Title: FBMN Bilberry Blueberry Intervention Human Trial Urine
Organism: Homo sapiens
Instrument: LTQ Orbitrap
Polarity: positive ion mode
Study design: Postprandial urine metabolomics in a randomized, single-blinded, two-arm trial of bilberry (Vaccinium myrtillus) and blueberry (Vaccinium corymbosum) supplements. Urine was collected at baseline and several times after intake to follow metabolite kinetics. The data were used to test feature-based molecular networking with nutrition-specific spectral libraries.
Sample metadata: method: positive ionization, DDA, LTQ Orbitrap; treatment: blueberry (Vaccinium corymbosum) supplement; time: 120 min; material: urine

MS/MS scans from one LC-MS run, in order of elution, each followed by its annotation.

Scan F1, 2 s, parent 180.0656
70.0414 6
70.0463 6
70.0503 6
70.0552 4
70.0586 8
70.0622 8
70.0668 11
70.0729 4
70.0759 10
70.0810 9
70.0861 8
70.0916 6
70.0963 12
76.9170 4
105.0332 100 C7H5O+ (C2H5NO2 lost)
143.0270 7
162.0549 22 C9H8NO2+ (H2O lost)
173.0637 8
What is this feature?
C9H10NO3+; most likely C9H9NO3 as [M+H]+. No structure assigned.
Possible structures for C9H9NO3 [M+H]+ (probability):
- Hippuric acid, O=C(O)CNC(=O)c1ccccc1 (39%)
- other (61%)

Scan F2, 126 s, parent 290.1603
83.0490 4 C5H7O+
85.0283 6 C4H5O2+
101.0596 10 C5H9O2+
111.0439 32 C6H7O2+
129.0546 25 C6H9O3+
144.1015 3
194.8943 2
213.0759 100 C10H13O5+ (C3H11NO lost)
231.0864 46 C10H15O6+ (C3H9N lost)
262.7517 2
270.1904 2
Best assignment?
Composition C13H24NO6+; not identified further.

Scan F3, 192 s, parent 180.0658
70.1039 2
70.9211 2
94.8796 3
105.0333 100 C7H5O+ benzoyl
120.0832 3
134.0592 3
162.0549 25 C9H8NO2+ (H2O lost)
Annotation?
Hippuric acid, O=C(O)CNC(=O)c1ccccc1; C9H9NO3, [M+H]+. No standard was run.
Possible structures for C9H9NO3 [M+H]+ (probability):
- Hippuric acid, O=C(O)CNC(=O)c1ccccc1 (90%)
- other (10%)

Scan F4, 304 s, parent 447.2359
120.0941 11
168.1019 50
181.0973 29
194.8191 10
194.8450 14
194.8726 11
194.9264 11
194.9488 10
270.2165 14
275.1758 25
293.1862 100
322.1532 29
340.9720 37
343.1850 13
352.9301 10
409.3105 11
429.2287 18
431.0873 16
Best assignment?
Not annotated.

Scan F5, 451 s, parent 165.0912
50.0775 2
67.0539 3
70.1004 3
70.1038 5
70.9214 5
71.9691 2
94.8824 3
95.0857 3
109.1010 21 C8H13+ (C2O2 lost)
110.9749 2
119.0855 11 C9H11+ (CH2O2 lost)
120.0731 2
120.0864 4
123.0434 4
124.8681 2
136.1644 2
137.0961 100 C9H13O+ (CO lost)
147.0813 2
What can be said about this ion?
Composition C10H13O2+; not identified further.
Possible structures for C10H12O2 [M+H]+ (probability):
- Duroquinone, CC1=C(C)C(=O)C(C)=C(C)C1=O (7%)
- Thymoquinone, CC1=CC(=O)C(C(C)C)=CC1=O (4%)
- other (89%)

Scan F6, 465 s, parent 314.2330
94.8783 3
107.0855 3
120.0797 3
135.1166 11 C10H15+
137.1324 4 C10H17+
142.9056 2
153.1273 88 C10H17O+
171.0651 7 C8H11O4+
171.1381 5 C10H19O2+
194.7946 4
194.8763 5
194.9218 3
194.9702 4
195.0514 3
255.1593 100 C14H23O4+ (C3H9N lost)
262.7547 3
270.1793 5
283.6848 6
Best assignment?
Composition C17H32NO4+; not identified further.

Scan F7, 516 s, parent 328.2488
149.1326 15 C11H17+
167.1431 15 C11H19O+
269.1751 100 C15H25O4+ (C3H9N lost)
Best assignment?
Composition C18H34NO4+; not identified further.

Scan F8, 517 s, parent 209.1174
121.0287 2
135.0440 10 C8H7O2+ (C4H10O lost)
139.0390 44 C7H7O3+ (C5H10 lost)
153.0547 100 C8H9O3+ (C4H8 lost)
163.1116 2
191.1070 2
Annotation?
Composition C12H17O3+; not identified further.

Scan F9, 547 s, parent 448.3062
120.0817 5
194.8319 4
194.8713 5
194.9035 6
194.9530 4
194.9956 4
262.7541 4
270.1811 6
309.2580 35 C23H33+
337.2530 18 C24H33O+
340.9873 16
343.1890 5
352.8896 6
355.2637 58
373.2735 22 C24H37O3+ (C2H5NO2 lost)
409.2690 5
412.2855 12
430.2953 100 C26H40NO4+ (H2O lost)
What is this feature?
C26H42NO5+; most likely C26H41NO5 as [M+H]+. No structure assigned.
Possible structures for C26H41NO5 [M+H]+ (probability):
- CC(CCC(=O)NCC(=O)O)C1CCC2C3CCC4CC(O)CCC4(C)C3CC(=O)C12C (in silico) (18%)
- other (82%)

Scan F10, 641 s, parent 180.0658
105.0334 100 C7H5O+ (C2H5NO2 lost)
138.9582 15
143.0269 11
162.0554 23 C9H8NO2+ (H2O lost)
What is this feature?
C9H10NO3+; most likely C9H9NO3 as [M+H]+. No structure assigned.
Possible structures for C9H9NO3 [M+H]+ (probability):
- Hippuric acid, O=C(O)CNC(=O)c1ccccc1 (11%)
- other (89%)
